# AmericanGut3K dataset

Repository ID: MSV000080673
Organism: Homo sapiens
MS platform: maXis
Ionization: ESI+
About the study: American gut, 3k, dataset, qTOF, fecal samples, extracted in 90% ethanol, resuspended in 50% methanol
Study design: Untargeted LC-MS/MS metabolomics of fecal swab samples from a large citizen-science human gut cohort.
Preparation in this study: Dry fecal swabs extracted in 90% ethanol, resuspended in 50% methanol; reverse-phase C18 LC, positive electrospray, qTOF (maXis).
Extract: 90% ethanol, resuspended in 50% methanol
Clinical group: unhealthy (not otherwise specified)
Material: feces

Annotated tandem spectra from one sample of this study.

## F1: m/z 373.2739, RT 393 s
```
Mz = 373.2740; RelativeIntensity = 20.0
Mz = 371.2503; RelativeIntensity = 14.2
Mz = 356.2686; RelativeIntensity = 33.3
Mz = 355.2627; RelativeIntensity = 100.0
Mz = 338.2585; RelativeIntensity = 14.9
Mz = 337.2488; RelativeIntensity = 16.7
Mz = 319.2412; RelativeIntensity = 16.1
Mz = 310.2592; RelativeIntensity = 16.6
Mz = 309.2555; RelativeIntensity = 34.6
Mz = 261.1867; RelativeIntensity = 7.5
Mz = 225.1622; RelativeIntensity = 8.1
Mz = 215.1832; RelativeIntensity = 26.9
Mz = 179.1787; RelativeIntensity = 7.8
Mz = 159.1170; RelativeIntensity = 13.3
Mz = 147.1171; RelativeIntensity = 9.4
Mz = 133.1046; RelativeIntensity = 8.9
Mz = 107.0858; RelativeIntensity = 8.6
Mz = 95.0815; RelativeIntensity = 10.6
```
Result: Ion formula C24H37O3+; adduct and structure open. Estimated probability 1.00.
Peak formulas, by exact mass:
- 107.0858 C8H11+
- 147.1171 C11H15+
- 159.1170 C12H15+
- 179.1787 C13H23+ (C11H14O3 lost)
- 225.1622 C17H21+ (C7H16O3 lost)
- 309.2555 C23H33+ (CH2O2 + H2O lost)
- 319.2412 C24H31+ (3 H2O lost)
- 338.2585 C24H34O+•
- 355.2627 C24H35O2+ (H2O lost)
- 373.2740 precursor

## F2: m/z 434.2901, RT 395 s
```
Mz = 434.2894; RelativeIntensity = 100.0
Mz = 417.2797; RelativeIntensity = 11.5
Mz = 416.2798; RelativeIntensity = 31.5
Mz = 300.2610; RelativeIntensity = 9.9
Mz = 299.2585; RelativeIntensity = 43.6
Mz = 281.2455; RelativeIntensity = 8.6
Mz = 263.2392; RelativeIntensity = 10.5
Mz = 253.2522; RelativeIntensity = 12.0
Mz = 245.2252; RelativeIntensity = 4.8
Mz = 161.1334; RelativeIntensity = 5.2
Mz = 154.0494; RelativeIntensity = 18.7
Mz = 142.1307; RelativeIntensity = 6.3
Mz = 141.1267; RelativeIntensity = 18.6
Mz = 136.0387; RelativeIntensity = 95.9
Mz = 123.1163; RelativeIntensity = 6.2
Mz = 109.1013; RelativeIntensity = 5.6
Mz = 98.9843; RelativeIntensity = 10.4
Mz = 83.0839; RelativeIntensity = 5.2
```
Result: C25H40NO5+; most likely C25H39NO5 as [M+H]+. No structure assigned. Likely class: Benzene and substituted derivatives. Estimated probability 0.94.
Peak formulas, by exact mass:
- 109.1013 C8H13+
- 123.1163 C9H15+
- 136.0387 C7H6NO2+
- 141.1267 C9H17O+
- 154.0494 C7H8NO3+
- 245.2252 C18H29+ (C7H11NO5 lost)
- 253.2522 C17H33O+ (C8H7NO4 lost)
- 281.2455 C18H33O2+ (C7H7NO3 lost)
- 299.2585 C18H35O3+ (C7H5NO2 lost)
- 416.2798 C25H38NO4+ (H2O lost)
- 434.2894 precursor

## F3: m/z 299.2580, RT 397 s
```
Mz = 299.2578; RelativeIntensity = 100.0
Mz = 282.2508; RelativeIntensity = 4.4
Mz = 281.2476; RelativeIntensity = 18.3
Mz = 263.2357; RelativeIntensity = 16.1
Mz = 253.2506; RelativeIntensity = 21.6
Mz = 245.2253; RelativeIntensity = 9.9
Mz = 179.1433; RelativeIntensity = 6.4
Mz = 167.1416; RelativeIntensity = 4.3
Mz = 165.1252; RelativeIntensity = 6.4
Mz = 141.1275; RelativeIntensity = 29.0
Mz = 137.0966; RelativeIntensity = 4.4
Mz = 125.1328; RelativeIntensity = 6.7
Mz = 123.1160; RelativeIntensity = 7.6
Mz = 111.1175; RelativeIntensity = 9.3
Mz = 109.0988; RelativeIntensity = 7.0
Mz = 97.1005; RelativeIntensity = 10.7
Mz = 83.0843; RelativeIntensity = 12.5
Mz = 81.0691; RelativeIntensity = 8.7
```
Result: Ion formula C18H35O3+; adduct and structure open. Estimated probability 1.00.
Peak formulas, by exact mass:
- 81.0691 C6H9+
- 97.1005 C7H13+
- 111.1175 C8H15+ (C10H20O3 lost)
- 123.1160 C9H15+ (C9H20O3 lost)
- 125.1328 C9H17+ (C9H18O3 lost)
- 137.0966 C9H13O+ (C9H22O2 lost)
- 141.1275 C9H17O+ (C9H18O2 lost)
- 167.1416 C11H19O+ (C7H16O2 lost)
- 245.2253 C18H29+ (3 H2O lost)
- 253.2506 C17H33O+ (CH2O2 lost)
- 263.2357 C18H31O+ (2 H2O lost)
- 281.2476 C18H33O2+ (H2O lost)
- 299.2578 precursor

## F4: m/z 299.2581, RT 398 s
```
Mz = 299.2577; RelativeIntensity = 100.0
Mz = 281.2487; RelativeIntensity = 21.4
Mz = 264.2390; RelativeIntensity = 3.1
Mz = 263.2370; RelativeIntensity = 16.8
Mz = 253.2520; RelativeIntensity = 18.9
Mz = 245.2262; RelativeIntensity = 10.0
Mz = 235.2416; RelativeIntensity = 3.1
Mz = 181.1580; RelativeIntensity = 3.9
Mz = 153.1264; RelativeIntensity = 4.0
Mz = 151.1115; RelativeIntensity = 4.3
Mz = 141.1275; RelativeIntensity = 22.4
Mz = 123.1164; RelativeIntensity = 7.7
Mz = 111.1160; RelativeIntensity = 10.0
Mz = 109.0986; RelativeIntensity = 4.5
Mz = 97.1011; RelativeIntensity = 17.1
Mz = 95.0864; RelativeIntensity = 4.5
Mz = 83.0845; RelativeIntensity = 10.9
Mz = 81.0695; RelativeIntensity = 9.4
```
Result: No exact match. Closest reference: FA 18:2 ([M+H]+ 281.2475), shifted by +18.0106 (+H2O). That gives C18H35O3+. The scaffold is a hypothesis. May be an in-source fragment of F2.
Peak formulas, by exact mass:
- 81.0695 C6H9+
- 83.0845 C6H11+
- 97.1011 C7H13+
- 111.1160 C8H15+ (C10H20O3 lost)
- 123.1164 C9H15+ (C9H20O3 lost)
- 141.1275 C9H17O+ (C9H18O2 lost)
- 151.1115 C10H15O+ (C8H20O2 lost)
- 153.1264 C10H17O+ (C8H18O2 lost)
- 181.1580 C12H21O+ (C6H14O2 lost)
- 245.2262 C18H29+ (3 H2O lost)
- 263.2370 C18H31O+ (2 H2O lost)
- 281.2487 C18H33O2+ (H2O lost)
- 299.2577 precursor

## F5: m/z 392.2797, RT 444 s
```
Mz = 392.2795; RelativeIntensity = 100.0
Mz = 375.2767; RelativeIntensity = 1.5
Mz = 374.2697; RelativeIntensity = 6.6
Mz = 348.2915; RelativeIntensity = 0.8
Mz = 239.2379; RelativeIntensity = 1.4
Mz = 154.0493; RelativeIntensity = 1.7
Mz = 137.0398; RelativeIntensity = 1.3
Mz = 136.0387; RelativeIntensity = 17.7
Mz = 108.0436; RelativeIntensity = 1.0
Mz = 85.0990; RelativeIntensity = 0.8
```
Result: Ion formula C23H38NO4+; adduct and structure open. Likely class: Benzene and substituted derivatives. Estimated probability 1.00.
Peak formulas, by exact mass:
- 108.0436 C6H6NO+
- 136.0387 C7H6NO2+
- 154.0493 C7H8NO3+
- 239.2379 C16H31O+ (C7H7NO3 lost)
- 374.2697 C23H36NO3+ (H2O lost)
- 392.2795 precursor

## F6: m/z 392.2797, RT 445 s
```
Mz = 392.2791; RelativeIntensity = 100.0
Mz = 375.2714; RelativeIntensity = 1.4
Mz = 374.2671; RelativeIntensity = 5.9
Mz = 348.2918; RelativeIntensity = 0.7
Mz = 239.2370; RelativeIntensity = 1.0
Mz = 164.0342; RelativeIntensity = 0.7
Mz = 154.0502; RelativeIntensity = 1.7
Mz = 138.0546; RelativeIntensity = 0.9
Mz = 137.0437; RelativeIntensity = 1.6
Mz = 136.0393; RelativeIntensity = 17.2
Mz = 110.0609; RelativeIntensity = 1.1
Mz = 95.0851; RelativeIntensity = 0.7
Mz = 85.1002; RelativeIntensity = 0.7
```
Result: Ion formula C23H38NO4+; adduct and structure open. Estimated probability 1.00.
Peak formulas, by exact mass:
- 85.1002 C6H13+
- 95.0851 C7H11+
- 136.0393 C7H6NO2+
- 138.0546 C7H8NO2+
- 154.0502 C7H8NO3+
- 164.0342 C8H6NO3+
- 239.2370 C16H31O+ (C7H7NO3 lost)
- 374.2671 C23H36NO3+ (H2O lost)
- 392.2791 precursor

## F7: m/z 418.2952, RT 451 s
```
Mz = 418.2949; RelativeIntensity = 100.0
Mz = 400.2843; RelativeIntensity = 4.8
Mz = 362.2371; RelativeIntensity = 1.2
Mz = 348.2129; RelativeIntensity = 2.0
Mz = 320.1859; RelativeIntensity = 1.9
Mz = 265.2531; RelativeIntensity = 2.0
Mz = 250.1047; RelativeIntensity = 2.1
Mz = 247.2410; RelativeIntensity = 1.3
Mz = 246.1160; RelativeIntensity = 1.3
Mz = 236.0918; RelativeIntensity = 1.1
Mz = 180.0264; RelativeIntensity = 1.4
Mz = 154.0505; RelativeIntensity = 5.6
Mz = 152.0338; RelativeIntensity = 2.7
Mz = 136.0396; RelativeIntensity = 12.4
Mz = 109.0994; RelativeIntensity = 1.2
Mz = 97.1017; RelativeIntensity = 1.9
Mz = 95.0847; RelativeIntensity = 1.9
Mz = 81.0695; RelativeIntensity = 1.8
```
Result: Ion formula C25H40NO4+; adduct and structure open. Likely class: Benzene and substituted derivatives. Estimated probability 1.00.
Peak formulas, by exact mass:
- 81.0695 C6H9+
- 95.0847 C7H11+
- 97.1017 C7H13+
- 136.0396 C7H6NO2+
- 152.0338 C7H6NO3+
- 154.0505 C7H8NO3+
- 236.0918 C12H14NO4+ (C13H26 lost)
- 247.2410 C18H31+ (C7H9NO4 lost)
- 265.2531 C18H33O+ (C7H7NO3 lost)
- 320.1859 C18H26NO4+ (C7H14 lost)
- 400.2843 C25H38NO3+ (H2O lost)
- 418.2949 precursor

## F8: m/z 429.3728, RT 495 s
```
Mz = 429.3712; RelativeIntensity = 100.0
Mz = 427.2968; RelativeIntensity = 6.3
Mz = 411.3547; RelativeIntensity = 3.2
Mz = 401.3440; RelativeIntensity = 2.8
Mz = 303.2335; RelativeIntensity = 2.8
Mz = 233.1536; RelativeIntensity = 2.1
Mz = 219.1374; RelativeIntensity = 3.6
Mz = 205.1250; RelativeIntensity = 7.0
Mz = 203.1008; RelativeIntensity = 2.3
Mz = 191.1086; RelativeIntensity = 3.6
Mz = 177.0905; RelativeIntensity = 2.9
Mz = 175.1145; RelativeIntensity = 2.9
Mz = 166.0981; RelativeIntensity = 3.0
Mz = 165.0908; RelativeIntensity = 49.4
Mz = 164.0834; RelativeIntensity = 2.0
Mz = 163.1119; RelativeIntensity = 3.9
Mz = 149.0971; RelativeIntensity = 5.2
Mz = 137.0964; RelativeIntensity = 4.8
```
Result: Ion formula C29H49O2+; adduct and structure open. Estimated probability 0.98.
Peak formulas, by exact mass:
- 137.0964 C9H13O+
- 163.1119 C11H15O+
- 165.0908 C10H13O2+
- 177.0905 C11H13O2+
- 219.1374 C14H19O2+
- 233.1536 C15H21O2+ (C14H28 lost)
- 429.3712 precursor

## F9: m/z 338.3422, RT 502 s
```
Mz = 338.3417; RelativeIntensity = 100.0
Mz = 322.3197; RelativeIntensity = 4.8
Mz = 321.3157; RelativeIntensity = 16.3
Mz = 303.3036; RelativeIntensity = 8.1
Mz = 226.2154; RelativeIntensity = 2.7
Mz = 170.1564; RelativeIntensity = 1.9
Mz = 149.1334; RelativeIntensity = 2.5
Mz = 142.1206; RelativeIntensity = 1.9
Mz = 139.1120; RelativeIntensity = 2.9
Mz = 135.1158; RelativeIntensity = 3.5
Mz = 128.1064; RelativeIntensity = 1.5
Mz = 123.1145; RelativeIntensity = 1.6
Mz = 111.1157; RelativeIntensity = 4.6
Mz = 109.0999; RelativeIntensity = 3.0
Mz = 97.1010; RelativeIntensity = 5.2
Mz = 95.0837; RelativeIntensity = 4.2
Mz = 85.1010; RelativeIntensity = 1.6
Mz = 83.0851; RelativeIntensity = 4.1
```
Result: C22H44NO+; most likely C22H43NO as [M+H]+. No structure assigned. Estimated probability 0.95.
Peak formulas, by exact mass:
- 83.0851 C6H11+
- 85.1010 C6H13+
- 97.1010 C7H13+
- 109.0999 C8H13+
- 111.1157 C8H15+
- 128.1064 C7H14NO+
- 135.1158 C10H15+
- 139.1120 C9H15O+ (C13H29N lost)
- 226.2154 C14H28NO+ (C8H16 lost)
- 303.3036 C22H39+ (H2O + NH3 lost)
- 321.3157 C22H41O+ (NH3 lost)
- 338.3417 precursor

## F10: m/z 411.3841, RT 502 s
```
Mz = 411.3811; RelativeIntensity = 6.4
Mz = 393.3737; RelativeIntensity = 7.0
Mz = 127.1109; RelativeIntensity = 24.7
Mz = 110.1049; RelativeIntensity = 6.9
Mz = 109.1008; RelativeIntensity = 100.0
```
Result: Ion formula C26H51O3+; adduct and structure open. Estimated probability 1.00.
Peak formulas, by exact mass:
- 109.1008 C8H13+
- 127.1109 C8H15O+
- 393.3737 C26H49O2+ (H2O lost)
- 411.3811 precursor

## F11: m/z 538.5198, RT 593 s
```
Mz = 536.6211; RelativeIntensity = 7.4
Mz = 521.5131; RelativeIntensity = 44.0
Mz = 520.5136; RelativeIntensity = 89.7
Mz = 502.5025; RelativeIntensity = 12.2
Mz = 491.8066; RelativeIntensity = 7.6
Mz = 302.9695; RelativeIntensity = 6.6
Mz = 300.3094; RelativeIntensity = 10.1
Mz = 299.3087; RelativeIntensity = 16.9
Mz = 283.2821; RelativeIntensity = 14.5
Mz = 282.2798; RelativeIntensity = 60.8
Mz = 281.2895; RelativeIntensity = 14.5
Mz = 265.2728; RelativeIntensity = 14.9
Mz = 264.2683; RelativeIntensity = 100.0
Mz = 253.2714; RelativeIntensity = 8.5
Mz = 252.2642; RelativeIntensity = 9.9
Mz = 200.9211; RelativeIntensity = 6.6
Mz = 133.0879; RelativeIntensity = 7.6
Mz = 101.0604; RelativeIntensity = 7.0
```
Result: Cer 18:1;O2/16:0, C34H67NO3, [M+H]+; ceramide by its class-specific fragments.
Peak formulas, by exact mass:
- 101.0604 C5H9O2+
- 264.2683 C18H34N+
- 282.2798 C18H36NO+

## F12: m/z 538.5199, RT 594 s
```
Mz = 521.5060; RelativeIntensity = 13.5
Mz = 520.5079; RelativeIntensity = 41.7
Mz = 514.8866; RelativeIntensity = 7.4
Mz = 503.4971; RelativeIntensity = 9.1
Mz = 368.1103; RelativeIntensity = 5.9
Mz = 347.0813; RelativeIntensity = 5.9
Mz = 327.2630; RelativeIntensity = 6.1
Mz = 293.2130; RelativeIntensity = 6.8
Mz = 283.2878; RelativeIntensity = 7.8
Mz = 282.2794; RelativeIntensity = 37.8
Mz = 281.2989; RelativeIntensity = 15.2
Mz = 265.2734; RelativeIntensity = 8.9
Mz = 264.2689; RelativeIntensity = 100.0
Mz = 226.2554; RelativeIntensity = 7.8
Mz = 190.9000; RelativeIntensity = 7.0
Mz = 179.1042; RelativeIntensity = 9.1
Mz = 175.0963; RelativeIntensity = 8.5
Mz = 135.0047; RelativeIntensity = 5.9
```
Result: Level 3: Cer 18:1;O2/16:0 | C34H67NO3 | [M+H]+.
Peak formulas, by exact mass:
- 264.2689 C18H34N+
- 282.2794 C18H36NO+
- 520.5079 C34H66NO2+ (H2O lost)

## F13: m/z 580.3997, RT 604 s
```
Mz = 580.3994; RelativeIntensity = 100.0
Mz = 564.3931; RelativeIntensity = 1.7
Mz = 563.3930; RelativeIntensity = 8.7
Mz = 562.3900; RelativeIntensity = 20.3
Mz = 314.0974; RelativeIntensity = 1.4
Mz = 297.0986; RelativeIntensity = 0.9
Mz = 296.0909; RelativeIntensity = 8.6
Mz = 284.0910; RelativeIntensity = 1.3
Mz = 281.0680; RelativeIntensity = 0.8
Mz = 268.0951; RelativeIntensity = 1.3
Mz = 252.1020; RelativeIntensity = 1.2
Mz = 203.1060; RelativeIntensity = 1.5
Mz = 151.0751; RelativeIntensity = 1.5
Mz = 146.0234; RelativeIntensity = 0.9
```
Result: The ion is best explained as C36H54NO5+.
Peak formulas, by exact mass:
- 151.0751 C9H11O2+
- 203.1060 C13H15O2+
- 252.1020 C16H14NO2+
- 268.0951 C16H14NO3+
- 284.0910 C16H14NO4+
- 296.0909 C17H14NO4+
- 562.3900 C36H52NO4+ (H2O lost)
- 580.3994 precursor
